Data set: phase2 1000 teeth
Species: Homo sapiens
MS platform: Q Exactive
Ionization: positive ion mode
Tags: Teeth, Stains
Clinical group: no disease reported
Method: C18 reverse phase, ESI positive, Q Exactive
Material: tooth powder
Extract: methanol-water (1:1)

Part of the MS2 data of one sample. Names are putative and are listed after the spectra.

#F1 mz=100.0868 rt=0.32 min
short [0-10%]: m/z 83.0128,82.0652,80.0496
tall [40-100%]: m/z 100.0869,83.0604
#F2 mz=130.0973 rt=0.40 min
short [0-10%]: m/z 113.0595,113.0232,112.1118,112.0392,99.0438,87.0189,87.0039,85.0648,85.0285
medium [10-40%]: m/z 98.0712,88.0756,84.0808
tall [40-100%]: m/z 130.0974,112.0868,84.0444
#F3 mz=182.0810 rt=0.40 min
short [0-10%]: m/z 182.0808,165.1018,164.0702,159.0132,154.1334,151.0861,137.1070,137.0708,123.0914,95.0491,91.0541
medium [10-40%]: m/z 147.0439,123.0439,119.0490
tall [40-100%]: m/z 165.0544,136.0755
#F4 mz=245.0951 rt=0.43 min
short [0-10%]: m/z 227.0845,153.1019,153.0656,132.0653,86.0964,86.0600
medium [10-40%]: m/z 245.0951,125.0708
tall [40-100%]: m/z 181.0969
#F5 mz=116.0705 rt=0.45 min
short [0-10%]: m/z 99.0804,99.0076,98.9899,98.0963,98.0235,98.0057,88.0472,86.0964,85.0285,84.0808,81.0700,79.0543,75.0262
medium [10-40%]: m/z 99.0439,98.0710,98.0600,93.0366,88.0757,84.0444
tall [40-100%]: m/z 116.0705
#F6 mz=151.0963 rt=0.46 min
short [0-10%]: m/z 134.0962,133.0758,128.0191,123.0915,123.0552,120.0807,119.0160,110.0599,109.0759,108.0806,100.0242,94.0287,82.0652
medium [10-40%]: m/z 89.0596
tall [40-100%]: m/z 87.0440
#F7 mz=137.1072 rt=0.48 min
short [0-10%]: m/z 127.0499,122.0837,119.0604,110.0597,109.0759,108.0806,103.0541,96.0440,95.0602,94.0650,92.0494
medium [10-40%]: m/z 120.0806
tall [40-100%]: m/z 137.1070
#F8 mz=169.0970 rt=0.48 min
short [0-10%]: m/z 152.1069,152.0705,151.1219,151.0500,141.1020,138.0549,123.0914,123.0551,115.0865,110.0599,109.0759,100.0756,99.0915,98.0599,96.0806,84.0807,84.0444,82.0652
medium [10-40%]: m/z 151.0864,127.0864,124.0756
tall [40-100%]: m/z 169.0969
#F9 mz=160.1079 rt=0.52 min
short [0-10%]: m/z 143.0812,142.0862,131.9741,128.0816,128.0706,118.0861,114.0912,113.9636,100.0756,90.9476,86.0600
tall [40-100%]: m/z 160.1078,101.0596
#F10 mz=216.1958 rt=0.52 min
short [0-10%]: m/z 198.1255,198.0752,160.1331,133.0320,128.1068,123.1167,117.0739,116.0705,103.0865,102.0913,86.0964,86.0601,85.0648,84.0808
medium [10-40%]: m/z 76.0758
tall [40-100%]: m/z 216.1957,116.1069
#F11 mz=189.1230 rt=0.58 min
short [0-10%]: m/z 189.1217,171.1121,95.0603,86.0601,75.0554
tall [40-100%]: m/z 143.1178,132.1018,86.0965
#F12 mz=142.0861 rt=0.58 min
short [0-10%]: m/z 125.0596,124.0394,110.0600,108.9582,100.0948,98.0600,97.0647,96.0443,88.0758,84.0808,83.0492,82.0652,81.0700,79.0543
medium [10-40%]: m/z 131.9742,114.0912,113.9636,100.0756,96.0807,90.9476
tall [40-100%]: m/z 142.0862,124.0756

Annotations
F1 (100.0868): Likely formula C4H9N3 ([M+H]+, ion C4H10N3+).
Peak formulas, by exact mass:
  100.0869 C4H10N3+ (precursor)
  83.0604 C4H7N2+ loss of NH3
F2 (130.0973): Composition C5H12N3O+; not identified further.
Peak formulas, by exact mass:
  130.0974 C5H12N3O+ (precursor)
  112.0868 C5H10N3+ loss of H2O
  98.0712 C4H8N3+ loss of CH4O
  88.0756 C4H10NO+ loss of CH2N2
  84.0444 C4H6NO+ loss of CH6N2
Ranked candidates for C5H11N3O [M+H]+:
  2-hydroxypyrrolidine-1-carboximidamide, N=C(N)N1CCCC1O 6%
  4-guanidinobutanal, N=C(N)NCCCC=O 5%
  something else 89%
F3 (182.0810): Tyrosine, C9H11NO3, [M+H]+, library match (level 2). SMILES c1(CC(N)C(=O)O)ccc(O)cc1 Regioisomers cannot be ruled out by MS2.
Peak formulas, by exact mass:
  182.0808 C9H12NO3+ (precursor)
  165.0544 C9H9O3+ loss of NH3
  147.0439 C9H7O2+ loss of H2O + NH3
  136.0755 C8H10NO+ loss of CH2O2
  123.0439 C7H7O2+ loss of C2H5NO
  119.0490 C8H7O+ loss of CH5NO2
  95.0491 C6H7O+ loss of C3H5NO2
  91.0541 C7H7+ loss of C2H5NO3
F4 (245.0951): Likely formula C10H16N2O3S ([M+H]+, ion C10H17N2O3S+). Likely class: Carboxylic acids and derivatives. (p = 0.99).
Peak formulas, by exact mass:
  245.0951 C10H17N2O3S+ (precursor)
  227.0845 C10H15N2O2S+ loss of H2O
  181.0969 C9H13N2O2+ loss of CH4OS
  132.0653 C5H10NO3+ loss of C5H7NS
  125.0708 C6H9N2O+ loss of C4H8O2S
  86.0964 C5H12N+ loss of C5H5NO3S
Ranked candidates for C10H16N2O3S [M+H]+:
  Cyclo(L-Pro-OMet), C[S+]([O-])CCC1NC(=O)C2CCCN2C1=O 50%
  something else 50%
F5 (116.0705): Composition C5H10NO2+; not identified further. May be an in-source fragment.
Peak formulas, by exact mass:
  116.0705 C5H10NO2+ (precursor)
  99.0439 C5H7O2+ loss of NH3
  98.0600 C5H8NO+ loss of H2O
  88.0757 C4H10NO+ loss of CO
  85.0285 C4H5O2+ loss of CH5N
  84.0444 C4H6NO+ loss of CH4O
F6 (151.0963): Composition C6H15O4+; not identified further. Likely class: Organooxygen compounds. (p = 1.00).
Peak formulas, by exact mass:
  89.0596 C4H9O2+ loss of C2H6O2
  87.0440 C4H7O2+ loss of C2H8O2
F7 (137.1072): Composition C8H13N2+; not identified further. (p = 1.00).
Peak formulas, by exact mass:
  137.1070 C8H13N2+ (precursor)
  120.0806 C8H10N+ loss of NH3
  109.0759 C6H9N2+ loss of C2H4
  108.0806 C7H10N+ loss of CH3N
  95.0602 C5H7N2+ loss of C3H6
  94.0650 C6H8N+ loss of C2H5N
  92.0494 C6H6N+ loss of C2H7N
F8 (169.0970): Composition C8H13N2O2+; not identified further.
Peak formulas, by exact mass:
  169.0969 C8H13N2O2+ (precursor)
  152.0705 C8H10NO2+ loss of NH3
  151.0864 C8H11N2O+ loss of H2O
  141.1020 C7H13N2O+ loss of CO
  138.0549 C7H8NO2+ loss of CH5N
  127.0864 C6H11N2O+ loss of C2H2O
  124.0756 C7H10NO+ loss of CH3NO
  123.0914 C7H11N2+ loss of CH2O2
  123.0551 C6H7N2O+ loss of C2H6O
  115.0865 C5H11N2O+ loss of C3H2O
  110.0599 C6H8NO+ loss of C2H5NO
  109.0759 C6H9N2+ loss of C2H4O2
  100.0756 C5H10NO+ loss of C3H3NO
  99.0915 C5H11N2+ loss of C3H2O2
  98.0599 C5H8NO+ loss of C3H5NO
  96.0806 C6H10N+ loss of C2H3NO2
  84.0807 C5H10N+ loss of C3H3NO2
  84.0444 C4H6NO+ loss of C4H7NO
  82.0652 C5H8N+ loss of C3H5NO2
F9 (160.1079): Likely formula C6H13N3O2 ([M+H]+, ion C6H14N3O2+). Likely class: Carboxylic acids and derivatives.
Peak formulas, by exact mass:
  160.1078 C6H14N3O2+ (precursor)
  128.0816 C5H10N3O+ loss of CH4O
  118.0861 C5H12NO2+ loss of CH2N2
  101.0596 C5H9O2+ loss of CH5N3
  100.0756 C5H10NO+ loss of CH4N2O
  86.0600 C4H8NO+ loss of C2H6N2O
Ranked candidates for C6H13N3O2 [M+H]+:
  Guanidinobutyric acid methyl ester, COC(=O)CCCNC(=N)N 38%
  delta-guanidinovaleric acid, N=C(N)NCCCCC(=O)O 7%
  something else 55%
F10 (216.1958): Likely formula C12H25NO2 ([M+H]+, ion C12H26NO2+). (p = 0.98).
Peak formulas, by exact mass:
  216.1957 C12H26NO2+ (precursor)
  123.1167 C9H15+ loss of C3H11NO2
  116.1069 C6H14NO+ loss of C6H12O
  86.0964 C5H12N+ loss of C7H14O2
  85.0648 C5H9O+ loss of C7H17NO
  84.0808 C5H10N+ loss of C7H16O2
  76.0758 C3H10NO+ loss of C9H16O
Ranked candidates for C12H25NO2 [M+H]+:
  1-(2-hydroxypropyl)-2,2,6,6-tetramethylpiperidin-4-ol, CC(O)CN1C(C)(C)CC(O)CC1(C)C 30%
  1-(3-hydroxypropyl)-2,2,6,6-tetramethylpiperidin-4-ol, CC1(C)CC(O)CC(C)(C)N1CCCO (in silico) 8%
  1-(2-methoxyethyl)-2,2,6,6-tetramethylpiperidin-4-ol, COCCN1C(C)(C)CC(O)CC1(C)C 4%
  something else 58%
F11 (189.1230): Likely formula C8H16N2O3 ([M+H]+, ion C8H17N2O3+). Likely class: Carboxylic acids and derivatives. (p = 0.98).
Peak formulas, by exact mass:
  189.1217 C8H17N2O3+ (precursor)
  143.1178 C7H15N2O+ loss of CH2O2
  132.1018 C6H14NO2+ loss of C2H3NO
  95.0603 C5H7N2+ loss of C3H10O3
  86.0965 C5H12N+ loss of C3H5NO3
Ranked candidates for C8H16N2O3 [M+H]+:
  Gly-Ile, CCC(C)C(NC(=O)CN)C(=O)O 16%
  Gly-Leu, CC(C)CC(NC(=O)CN)C(=O)O 12%
  something else 72%
F12 (142.0861): Composition C7H12NO2+; not identified further.
Peak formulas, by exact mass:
  142.0862 C7H12NO2+ (precursor)
  125.0596 C7H9O2+ loss of NH3
  124.0756 C7H10NO+ loss of H2O
  114.0912 C6H12NO+ loss of CO
  110.0600 C6H8NO+ loss of CH4O
  100.0756 C5H10NO+ loss of C2H2O
  98.0600 C5H8NO+ loss of C2H4O
  97.0647 C6H9O+ loss of CH3NO
  96.0807 C6H10N+ loss of CH2O2
  96.0443 C5H6NO+ loss of C2H6O
  88.0758 C4H10NO+ loss of C3H2O
  84.0808 C5H10N+ loss of C2H2O2
  83.0492 C5H7O+ loss of C2H5NO
  82.0652 C5H8N+ loss of C2H4O2
  81.0700 C6H9+ loss of CH3NO2
  79.0543 C6H7+ loss of CH5NO2
